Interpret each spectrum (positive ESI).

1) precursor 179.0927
67.0296 4 C3H3N2+
68.0501 9 C4H6N+
95.0608 37 C5H7N2+ loss of C3H4N2O
98.0601 4 C5H8NO+ loss of C3H3N3
107.0607 4 C6H7N2+ loss of C2H4N2O
120.0560 6 C6H6N3+ loss of C2H5NO
122.0840 10 C7H10N2+•
125.0823 4
137.0821 100 C6H9N4+ loss of C2H2O
138.0861 7
138.1024 9
149.0824 4 C7H9N4+ loss of CH2O
161.0824 6 C8H9N4+ loss of H2O
179.0926 11 C8H11N4O+ precursor
Assignment: The ion is C8H11N4O+. Confidence 1.00. Retention time: 27 s.

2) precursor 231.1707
55.0549 5 C4H7+
56.0502 3
62.9824 3
72.0814 100 C4H10N+
73.0290 8 C3H5O2+
73.0847 4
74.0606 26 C3H8NO+
84.0449 2
86.0969 41 C5H12N+
87.1003 2
132.1020 8 C6H14NO2+ loss of C5H9NO
133.0609 8 C4H9N2O3+ loss of C7H14
187.1442 2
188.0917 2
Assignment: Likely formula C11H22N2O3 ([M+H]+, ion C11H23N2O3+). Likely class: Carboxylic acids and derivatives. Confidence 0.96. Retention time: 32 s.

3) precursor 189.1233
58.0658 22 C3H8N+
72.0814 100 C4H10N+
74.0606 9 C3H8NO+
86.0969 59 C5H12N+
102.0917 51 C5H12NO+ loss of C3H5NO2
105.9633 83
120.0656 6 C4H10NO3+ loss of C4H7N
120.9650 7
121.9728 6
132.1020 25 C6H14NO2+ loss of C2H3NO
143.1179 13 C7H15N2O+ loss of CH2O2
148.0869 6
149.9529 13
167.9633 14
Assignment: Likely formula C8H16N2O3 ([M+H]+, ion C8H17N2O3+). Likely class: Carboxylic acids and derivatives. Confidence 0.94. Retention time: 33 s.
Structure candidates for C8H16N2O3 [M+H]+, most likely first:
Gly-Ile, CCC(C)C(NC(=O)CN)C(=O)O: 0.08
Ala-Val, CC(N)C(=O)NC(C(=O)O)C(C)C: 0.07
Val-L-Ala, CC(NC(=O)C(N)C(C)C)C(=O)O: 0.05
none of these: 0.80

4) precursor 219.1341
60.0451 51 C2H6NO+
72.0814 14 C4H10N+
74.0606 16 C3H8NO+
84.0813 12 C5H10N+
84.9602 23
86.0969 100 C5H12N+
90.9771 12
113.9639 10
128.9636 9
132.1020 23 C6H14NO2+ loss of C3H5NO2
148.0604 8 C5H10NO4+ loss of C4H9N
173.1284 11 C8H17N2O2+ loss of CH2O2
194.0109 14
214.9795 7
Assignment: Likely formula C9H18N2O4 ([M+H]+, ion C9H19N2O4+). Confidence 0.98. Retention time: 34 s.
Structure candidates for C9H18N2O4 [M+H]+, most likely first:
Serylleucine, CC(C)CC(NC(=O)C(N)CO)C(=O)O: 0.35
CC(C)CC(NC(=O)C(O)CN)C(=O)O: 0.04
none of these: 0.61

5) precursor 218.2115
57.0706 6 C4H9+
70.0657 6 C4H8N+
71.0860 4 C5H11+
73.0473 4
88.0762 15 C4H10NO+
102.0914 4 C5H12NO+
106.0865 11 C4H12NO2+
176.9335 3
194.9434 10
196.9380 2
198.0230 2
200.2007 9 C12H26NO+ loss of H2O
203.1429 4
218.2115 100 C12H28NO2+ precursor
Assignment: The ion is C12H28NO2+. Confidence 1.00. Retention time: 141 s.
Structure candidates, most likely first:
Dodecanoic acid, CCCCCCCCCCCC(=O)O as [M+NH4]+: 0.30
2-[2-hydroxyethyl(octyl)amino]ethanol, CCCCCCCCN(CCO)CCO as [M+H]+: 0.30
none of these: 0.40

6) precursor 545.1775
164.1070 85 C10H14NO+
165.1100 10
216.8799 2
216.9056 13
303.3105 3
303.3477 3
317.0713 3
332.0955 3
396.0575 16 C17H18NO6S2+
397.0575 4 C21H17O4S2+
432.4052 3
449.1861 3
501.1141 3
545.1774 100 C27H33N2O6S2+ precursor
Assignment: The ion is C27H33N2O6S2+. Confidence 0.94. Retention time: 164 s.

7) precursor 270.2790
57.0705 6 C4H9+
58.0658 36 C3H8N+
74.0970 6 C4H12N+
84.0811 8 C5H10N+
84.9602 8
95.0858 4 C7H11+
102.0916 7 C5H12NO+
109.1013 3 C8H13+
174.8999 7
192.9101 7
212.2370 14 C14H30N+ loss of C3H6O
220.2555 5
248.9014 4
270.2789 100 C17H36NO+ precursor
Assignment: The ion is C17H36NO+. Confidence 0.98. Retention time: 166 s.

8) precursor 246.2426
57.0706 6 C4H9+
70.0657 6
71.0861 2 C5H11+
85.1015 1 C6H13+
88.0761 16
102.0915 4
106.0866 10
124.0867 4
220.8459 2
224.9263 3
225.0441 2
228.2318 8 C14H30NO+ loss of H2O
229.2355 1
246.2426 100 C14H32NO2+ precursor
Assignment: The ion is C14H32NO2+. Confidence 1.00. Retention time: 199 s.

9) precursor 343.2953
57.0705 7 C4H9+
58.0658 4
63.9107 3
74.0970 19 C4H12N+
80.9486 3
89.0601 3
95.0858 4
183.1746 5 C12H23O+
224.2340 4
240.2036 4
240.2318 100 C15H30NO+
241.2343 17
327.1948 7
Assignment: The ion is C19H39N2O3+. Confidence 0.99. Retention time: 234 s.

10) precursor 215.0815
74.0971 5
80.0135 6 C4H2NO+
80.9485 15
93.0577 100 C6H7N+•
94.0659 22 C6H8N+
95.0132 9 C5H3O2+
111.0445 12 C6H7O2+
122.0238 53 C6H4NO2+ loss of C6H7N
155.0703 14
173.0807 9
197.0710 15 C12H9N2O+ loss of H2O
198.0547 14 C12H8NO2+ loss of NH3
198.0784 28 C12H10N2O+•
215.0818 57 C12H11N2O2+ precursor
Assignment: Likely formula C12H10N2O2 ([M+H]+, ion C12H11N2O2+). Confidence 0.99. Retention time: 273 s.

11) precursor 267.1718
57.0705 12 C4H9+
58.0658 30
71.0862 5 C5H11+
74.0970 5
81.0702 2
84.0813 8
85.1013 2
95.0857 3
98.9845 100 H4O4P+
102.0916 7
212.2371 19
Assignment: Likely formula C12H27O4P ([M+H]+, ion C12H28O4P+). Confidence 0.93. Retention time: 299 s.
Structure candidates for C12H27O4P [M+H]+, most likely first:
Tributyl phosphate, CCCCOP(=O)(OCCCC)OCCCC: 0.16
none of these: 0.84

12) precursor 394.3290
57.0704 2 C4H9+
74.0970 10 C4H12N+
89.0601 2
95.0858 2 C7H11+
112.8982 1
123.1176 1 C9H15+
135.0029 2
224.2469 2
304.2628 1
379.3160 6
394.3286 100 C22H45NNaO3+ precursor
Assignment: The ion is C22H45NNaO3+. Another ion of the same compound would help confirm this. Confidence 0.97. Retention time: 305 s.

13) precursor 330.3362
57.0704 8 C4H9+
70.0659 9
71.0859 3 C5H11+
74.0971 9
88.0759 15
100.0804 2
102.0916 6
106.0866 9
109.9614 2
180.1735 2
243.7828 2
312.3255 6
313.3293 2
330.3363 100 C20H44NO2+ precursor
Assignment: The ion is C20H44NO2+. Confidence 1.00. Retention time: 305 s.

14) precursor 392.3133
74.0970 31 C4H12N+
89.0602 5
120.1609 3
129.9876 3
236.1017 3
236.1623 24 C12H23NNaO2+
250.1766 20
251.1797 5
264.1929 16 C14H27NNaO2+
280.3340 3
303.3272 4
392.3131 100 C22H43NNaO3+ precursor
Assignment: The ion is C22H43NNaO3+. Another ion of the same compound would help confirm this. Confidence 0.98. Retention time: 308 s.

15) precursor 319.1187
53.0392 12 C4H5+
74.0969 14
92.0499 62 C6H6N+
93.0578 100 C6H7N+•
95.0497 16 C6H7O+
105.0450 28 C6H5N2+
171.0550 8 C10H7N2O+
198.0659 11 C11H8N3O+
208.0501 8
217.0604 13
226.0610 30 C12H8N3O2+ loss of C6H7N
299.0619 25
301.1084 11 C18H13N4O+ loss of H2O
319.1187 78 C18H15N4O2+ precursor
Assignment: Likely formula C18H14N4O2 ([M+H]+, ion C18H15N4O2+). Confidence 0.97. Retention time: 310 s.
Structure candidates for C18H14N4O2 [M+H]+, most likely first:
2,6-bis(2-phenylhydrazono)cyclohex-4-ene-1,3-dione, O=c1ccc(=NNc2ccccc2)c(=O)c1=NNc1ccccc1: 0.43
4,6-bis(phenyldiazenyl)benzene-1,3-diol, Oc1cc(O)c(N=Nc2ccccc2)cc1N=Nc1ccccc1: 0.06
2,5-bis(phenyldiazenyl)benzene-1,3-diol, Oc1cc(N=Nc2ccccc2)cc(O)c1N=Nc1ccccc1: 0.04
none of these: 0.47

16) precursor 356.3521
57.0705 11 C4H9+
70.0657 10
73.0473 9
74.0970 41
88.0763 24
91.0577 13
106.0864 10
144.1018 9
146.1174 48
212.2365 6
224.2600 7
270.2787 66 C17H36NO+ loss of C5H10O
338.3390 7
356.3524 100 C22H46NO2+ precursor
Assignment: The ion is C22H46NO2+. Confidence 1.00. Retention time: 312 s.

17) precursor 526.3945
57.0705 22 C4H9+
71.0861 22 C5H11+
74.0970 55
80.9484 8
85.1013 16 C6H13+
87.0444 15 C4H7O2+
89.0601 100 C4H9O2+
90.9773 9
103.0390 24 C4H7O3+
129.9877 19
133.0859 50 C6H13O3+
217.8645 15
217.8910 12
303.3317 9
Assignment: The ion is C26H56NO9+. Confidence 0.96. Retention time: 320 s.

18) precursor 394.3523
57.0705 4 C4H9+
71.0862 4
74.0970 4
89.0602 100
90.0634 4
107.0706 8 C4H11O3+
133.0859 39
134.0893 3
151.0965 6 C6H15O4+
177.1121 6
195.1226 42 C8H19O5+
196.1261 4
Assignment: Likely formula C21H44O5 ([M+NH4]+, ion C21H48NO5+). Likely class: Organooxygen compounds. Confidence 0.98. Retention time: 327 s.
Structure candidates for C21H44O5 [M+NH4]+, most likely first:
2-[2-[2-(2-tridecoxyethoxy)ethoxy]ethoxy]ethanol, CCCCCCCCCCCCCOCCOCCOCCOCCO: 0.13
2-[2-[2-(2-tridecan-7-yloxyethoxy)ethoxy]ethoxy]ethanol, CCCCCCC(CCCCCC)OCCOCCOCCOCCO: 0.06
CCCCCCCCCCCC(C)OCCOCCOCCOCCO (in silico): 0.04
none of these: 0.77

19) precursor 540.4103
57.0705 31 C4H9+
64.9781 14
71.0861 25 C5H11+
73.0290 56 C3H5O2+
74.0970 47
85.1016 17 C6H13+
87.0444 7 C4H7O2+
89.0602 100 C4H9O2+
132.9869 6
133.0860 44 C6H13O3+
135.0026 8
177.1124 13 C8H17O4+
200.9523 7
303.3208 9
Assignment: The ion is C27H58NO9+. Confidence 0.99. Retention time: 329 s.

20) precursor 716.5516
57.0706 5 C4H9+
59.0498 7 C3H7O+
73.0655 3
74.0969 24
87.0446 10 C4H7O2+
89.0601 100 C4H9O2+
90.0635 5
107.0707 3
133.0860 50 C6H13O3+
134.0897 3
177.1123 9 C8H17O4+
208.9856 2
391.8401 2
562.6252 2
Assignment: The ion is C36H78NO12+. Confidence 0.96. Retention time: 331 s.

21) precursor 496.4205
57.0706 3
74.0970 3
87.0446 2
89.0602 100
90.0635 4
133.0859 44
134.0892 3
177.1121 10
195.1226 2
239.1489 2
283.1749 11 C12H27O7+
Assignment: Likely formula C26H54O7 ([M+NH4]+, ion C26H58NO7+). Confidence 0.90. Retention time: 332 s.
Structure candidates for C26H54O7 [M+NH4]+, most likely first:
3,6,9,12,15,18-Hexaoxadotriacontan-1-ol, CCCCCCCCCCCCCCOCCOCCOCCOCCOCCOCCO: 0.30
CCCCCCCCCCCCC(C)OCCOCCOCCOCCOCCOCCO (in silico): 0.07
none of these: 0.63

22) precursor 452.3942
57.0706 11 C4H9+
71.0860 8 C5H11+
74.0970 25
75.1004 3
85.1017 6 C6H13+
89.0602 100
133.0861 45
134.0890 3
151.0963 5 C6H15O4+
177.1124 4
195.1232 5 C8H19O5+
217.0121 21
239.1482 18
303.3380 5
Assignment: The ion is C24H54NO6+. Confidence 1.00. Retention time: 337 s.

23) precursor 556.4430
57.0703 7 C4H9+
69.0531 4
71.0860 6 C5H11+
74.0970 36
87.0443 9 C4H7O2+
89.0601 100 C4H9O2+
129.9876 6
133.0860 48 C6H13O3+
135.0882 4
177.1118 11 C8H17O4+
216.9115 44
303.3210 8
423.9039 5
423.9771 6
Assignment: The ion is C28H62NO9+. Confidence 1.00. Retention time: 337 s.

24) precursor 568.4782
57.0704 12 C4H9+
71.0860 12 C5H11+
74.0970 39
85.1018 7 C6H13+
89.0602 100
133.0858 44
177.1121 9
179.9151 4
292.0504 4
326.2518 4
331.9270 4
343.8156 5
462.0597 5
549.3813 4
Assignment: The ion is C30H66NO8+. Likely class: Organooxygen compounds. Confidence 1.00. Retention time: 350 s.

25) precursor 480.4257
57.0706 19 C4H9+
71.0862 18 C5H11+
73.0656 4
74.0971 38
85.1017 12 C6H13+
89.0602 100
90.0636 3
133.0861 42
177.1122 9
195.1220 4
217.9530 17
239.1498 3
283.1758 7
363.4460 3
Assignment: The ion is C26H58NO6+. Likely class: Organooxygen compounds. Confidence 0.98. Retention time: 351 s.

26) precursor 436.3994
55.0207 4
57.0707 28 C4H9+
71.0861 17 C5H11+
74.0971 73
85.1017 9 C6H13+
89.0602 100
133.0860 42
151.0961 5 C6H15O4+
177.1111 6
195.1222 6 C8H19O5+
239.1494 9
283.6993 5
335.7789 4
Assignment: The ion is C24H54NO5+. Confidence 0.99. Retention time: 351 s.

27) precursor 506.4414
55.0550 14 C4H7+
57.0705 21 C4H9+
69.0706 31 C5H9+
71.0860 10 C5H11+
74.0970 87
81.0705 9 C6H9+
83.0860 21 C6H11+
89.0602 100
90.0633 6
95.0861 12 C7H11+
97.1017 26 C7H13+
111.1170 11 C8H15+
123.1164 6 C9H15+
133.0860 41
Assignment: The ion is C28H60NO6+. Confidence 1.00. Retention time: 352 s.

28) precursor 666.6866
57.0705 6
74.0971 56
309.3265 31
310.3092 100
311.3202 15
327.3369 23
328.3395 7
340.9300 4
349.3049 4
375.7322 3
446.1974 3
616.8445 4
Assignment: Unknown. Retention time: 362 s.

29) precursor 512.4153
57.0707 7 C4H9+
60.9178 5
64.9780 5
74.0970 24
89.0602 100 C4H9O2+
90.9772 8
133.0860 49 C6H13O3+
135.0032 16
149.9856 5
160.8945 5
327.2005 7
Assignment: The ion is C26H58NO8+. Confidence 0.95. Retention time: 380 s.

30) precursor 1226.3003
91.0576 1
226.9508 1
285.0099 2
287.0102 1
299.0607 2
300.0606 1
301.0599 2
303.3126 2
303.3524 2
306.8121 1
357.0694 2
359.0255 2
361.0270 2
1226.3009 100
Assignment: No confident match or formula. Retention time: 380 s.

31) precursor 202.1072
72.0447 14 C3H6NO+
73.0290 100 C3H5O2+
90.0554 18 C3H8NO2+
94.0329 3
98.0720 17
109.8891 4
130.0862 32 C6H12NO2+ loss of C3H4O2
132.0762 12
146.0811 3
161.0820 18 C7H13O4+ loss of C2H3N
202.1049 24
Assignment: The ion is C9H16NO4+. Confidence 0.99. Retention time: 381 s.

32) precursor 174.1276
73.0287 5
102.0917 3
104.0708 3
118.0652 8 C8H8N+ loss of C4H8
132.0657 5
132.0807 24 C9H10N+ loss of C3H6
133.0839 2
135.0789 2
144.0805 4 C10H10N+ loss of C2H6
145.0886 5 C10H11N+•
148.0969 5
158.0961 3 C11H12N+ loss of CH4
159.1044 7 C11H13N+•
174.1276 100 C12H16N+ precursor
Assignment: Likely formula C12H15N ([M+H]+, ion C12H16N+). Confidence 0.92. Retention time: 386 s.
Structure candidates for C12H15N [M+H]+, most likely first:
2,2,4-Trimethyl-1,2-dihydroquinoline, CC1=CC(C)(C)Nc2ccccc21: 0.43
2,3,3a,4,5,6-hexahydro-1H-benzo[de]quinoline, c1cc2c3c(c1)NCCC3CCC2: 0.03
none of these: 0.54

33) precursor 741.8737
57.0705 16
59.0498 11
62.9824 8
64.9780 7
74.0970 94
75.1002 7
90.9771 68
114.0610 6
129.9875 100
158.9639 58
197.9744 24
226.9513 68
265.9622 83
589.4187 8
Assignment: No confident match or formula. Retention time: 389 s.

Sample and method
MS platform: Q Exactive HF
Run type: blank
Dataset: Tuebingen Forest Soil Meta-Metabolome
Keywords: Soil, Meta-Metabolome
